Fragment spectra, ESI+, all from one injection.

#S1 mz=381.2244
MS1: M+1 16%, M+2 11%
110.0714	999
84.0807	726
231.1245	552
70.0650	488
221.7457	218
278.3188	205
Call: Likely formula C17H28N6O4 ([M+H]+, ion C17H29N6O4+). Eluted at 15.9 min. CE 50.
Structure candidates for C17H28N6O4 [M+H]+, most likely first: NCCCCC(N)C(=O)NC(Cc1cnc[nH]1)C(=O)N1CCCC1C(=O)O: 0.46 | something else: 0.54
Annotated peaks: 231.1245: C12H15N4O+ | 110.0714: C5H8N3+ | 84.0807: C5H10N+ | 70.0650: C4H8N+

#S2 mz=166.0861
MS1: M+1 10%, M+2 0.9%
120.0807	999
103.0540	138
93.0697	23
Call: [M+H]+, C9H11NO2, NC(Cc1ccccc1)C(=O)O, Phenylalanine [level 2]. Eluted at 15.9 min. CE 50.
Annotated peaks: 120.0807: C8H10N+ | 103.0540: C8H7+ | 93.0697: C7H9+

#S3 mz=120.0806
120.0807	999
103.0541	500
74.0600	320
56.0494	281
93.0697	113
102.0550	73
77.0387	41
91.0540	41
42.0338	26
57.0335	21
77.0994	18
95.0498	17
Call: Ion formula C8H10N+; adduct and structure open. Possibly formed in the source. Eluted at 15.9 min. CE 50.
Annotated peaks: 120.0807: C8H10N+ (precursor) | 103.0541: C8H7+ | 93.0697: C7H9+ | 91.0540: C7H7+ | 77.0387: C6H5+ | 56.0494: C3H6N+ | 42.0338: C2H4N+

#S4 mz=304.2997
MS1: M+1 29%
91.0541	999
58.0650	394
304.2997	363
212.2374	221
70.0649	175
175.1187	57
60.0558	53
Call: Ion formula C21H38N+; adduct and structure open. Eluted at 15.9 min. CE 50.
Annotated peaks: 304.2997: C21H38N+ (precursor) | 212.2374: C14H30N+ | 91.0541: C7H7+ | 70.0649: C4H8N+ | 58.0650: C3H8N+

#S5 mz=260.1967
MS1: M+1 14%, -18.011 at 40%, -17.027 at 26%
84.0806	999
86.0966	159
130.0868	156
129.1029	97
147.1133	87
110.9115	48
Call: Neutral formula C12H25N3O3 ([M+H]+); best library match H-Lys-Leu-OH, SMILES CC(C)CC(NC(=O)C(N)CCCCN)C(=O)O. Ambiguous: Lysyl-Isoleucine (CCC(C)C(NC(=O)C(N)CCCCN)C(=O)O) fits too. Eluted at 15.9 min. CE 50.
Annotated peaks: 147.1133: C6H15N2O2+ | 130.0868: C6H12NO2+ | 129.1029: C6H13N2O+ | 86.0966: C5H12N+ | 84.0806: C5H10N+

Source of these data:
MS platform: Thermo Orbitrap Exploris 240
Run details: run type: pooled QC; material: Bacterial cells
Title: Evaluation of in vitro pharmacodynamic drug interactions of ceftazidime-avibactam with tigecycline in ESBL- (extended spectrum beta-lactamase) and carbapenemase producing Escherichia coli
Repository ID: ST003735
